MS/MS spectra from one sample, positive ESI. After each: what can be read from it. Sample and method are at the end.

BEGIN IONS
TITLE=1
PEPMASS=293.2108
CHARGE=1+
67.055 41 C5H7+
79.054 21 C6H7+
81.070 59 C6H9+
83.085 15 C6H11+
93.070 31 C7H9+
95.085 48 C7H11+
107.085 25 C8H11+
109.101 38 C8H13+
121.101 34
133.101 20 C10H13+
153.091 24 C9H13O2+
167.107 20 C10H15O2+
275.201 40 C18H27O2+
293.211 100 C18H29O3+ (precursor)
END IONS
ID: Composition C18H29O3+; not identified further. Estimated probability 1.00. Retention 6.4 min.

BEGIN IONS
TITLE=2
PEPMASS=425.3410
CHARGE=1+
69.070 17 C5H9+
81.070 22 C6H9+
83.086 9 C6H11+
95.085 20 C7H11+
109.101 14 C8H13+
123.117 10 C9H15+
135.117 6 C10H15+
137.132 9 C10H17+
149.096 6 C10H13O+
165.091 100 C10H13O2+
191.106 7 C12H15O2+
203.106 6 C13H15O2+
205.122 12 C13H17O2+
425.341 18 C29H45O2+ (precursor)
END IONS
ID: Likely formula C29H44O2 ([M+H]+, ion C29H45O2+). Likely class: Prenol lipids. Estimated probability 0.94. Retention 6.4 min.
Chance of each structure for C29H44O2 [M+H]+: alpha-Tocotrienol, CC(C)=CCCC(C)=CCCC(C)=CCCC1(C)CCc2c(C)c(O)c(C)c(C)c2O1, p=51%; C=CC(=C(C)CCC=C(C)CCCC(C)C)C1(C)CCc2c(C)c(O)c(C)c(C)c2O1, p=3%; something else, p=46%

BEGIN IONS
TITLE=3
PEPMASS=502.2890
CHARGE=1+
69.070 4
81.070 4
83.086 4
95.085 6
104.107 9
120.966 18
145.997 5 C2H6NNaO3P+
176.992 5 C3H7NaO5P+
195.002 11 C3H9NaO6P+
339.289 27 C21H39O3+
441.237 20 C21H39NaO6P+
443.254 5
459.248 100 C21H41NaO7P+
502.291 17 C23H46NNaO7P+ (precursor)
END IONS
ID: LPE 18:1, C23H46NO7P, [M+Na]+ (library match). Class: lysophosphatidylethanolamine. Retention 6.4 min.

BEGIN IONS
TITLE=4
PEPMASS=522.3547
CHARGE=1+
60.081 5 C3H10N+
86.096 21 C5H12N+
104.107 85 C5H14NO+
125.000 7 C2H6O4P+
184.073 100 C5H15NO4P+
504.344 5 C26H51NO6P+
522.355 10 C26H53NO7P+ (precursor)
END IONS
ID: Level 3: LPC 18:1 | C26H52NO7P | [M+H]+. Retention 6.5 min.

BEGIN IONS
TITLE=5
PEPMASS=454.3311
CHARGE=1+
58.066 19 C3H8N+
84.081 10 C5H10N+
109.101 23 C8H13+
121.101 9
131.085 11 C10H11+
133.101 9 C10H13+
147.117 19 C11H15+
149.096 15 C10H13O+
157.101 24 C12H13+
253.195 60 C19H25+
365.283 26 C26H37O+
376.300 12 C27H38N+
394.310 100 C27H40NO+
454.332 39 C29H44NO3+ (precursor)
END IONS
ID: Likely formula C29H43NO3 ([M+H]+, ion C29H44NO3+). Likely class: Steroids and steroid derivatives. Estimated probability 0.78. Retention 6.5 min.
Chance of each structure for C29H43NO3 [M+H]+: C=C(C1CC(C(C)C)=NO1)C1CCC2C3CC=C4CC(OC(C)=O)CCC4(C)C3CCC12C, p=14%; CC(=O)OC1CCC2(C)C(=CCC3C2CCC2(C)C3CC3OC4(C=CC(C)CN4)C(C)C32)C1 (in silico), p=13%; CC(=O)OC1CCC2(C)C(=CCC3C2CCC2(C)C(C(C)C(=O)C4=NCC(C)C4)CCC32)C1 (in silico), p=3%; something else, p=70%

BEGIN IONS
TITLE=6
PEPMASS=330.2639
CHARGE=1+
57.070 6 C4H9+
69.070 11 C5H9+
71.086 5 C5H11+
76.039 100 C2H6NO2+
81.070 10 C6H9+
83.086 12 C6H11+
95.086 7 C7H11+
97.101 13 C7H13+
107.086 6 C8H11+
109.101 7 C8H13+
121.101 10
135.116 10 C10H15+
149.132 6 C11H17+
312.253 18 C18H34NO3+
END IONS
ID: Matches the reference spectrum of 3-hydroxyhexadecanoyl glycine. Formula C18H35NO4, ion [M+H]+, structure CCCCCCCCCCCCCC(O)CC(=O)NCC(=O)O. Chain isomers are possible. Retention 6.5 min.

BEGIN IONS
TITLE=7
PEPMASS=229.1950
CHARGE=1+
81.070 10 C6H9+
95.085 8 C7H11+
107.085 7 C8H11+
119.085 10 C9H11+
121.101 8
131.085 7 C10H11+
133.101 9 C10H13+
145.101 12 C11H13+
147.117 9 C11H15+
155.010 10
159.117 18 C12H15+
173.132 22 C13H17+
187.148 9 C14H19+
229.195 100 C17H25+ (precursor)
END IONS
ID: Composition C17H25+; not identified further. Estimated probability 1.00. Retention 6.5 min.

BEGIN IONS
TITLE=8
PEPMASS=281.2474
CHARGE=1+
67.054 37 C5H7+
69.070 62 C5H9+
81.070 100 C6H9+
83.086 74 C6H11+
93.070 37 C7H9+
95.085 67 C7H11+
97.101 42 C7H13+
107.085 29 C8H11+
109.101 53 C8H13+
121.101 48
133.101 31 C10H13+
135.117 29 C10H15+
263.238 34 C18H31O+
281.250 36 C18H33O2+ (precursor)
END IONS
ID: Composition C18H33O2+; not identified further. Estimated probability 1.00. Retention 6.5 min.

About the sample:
Source given for the study: environmental samples
MS platform: Q Exactive
Method: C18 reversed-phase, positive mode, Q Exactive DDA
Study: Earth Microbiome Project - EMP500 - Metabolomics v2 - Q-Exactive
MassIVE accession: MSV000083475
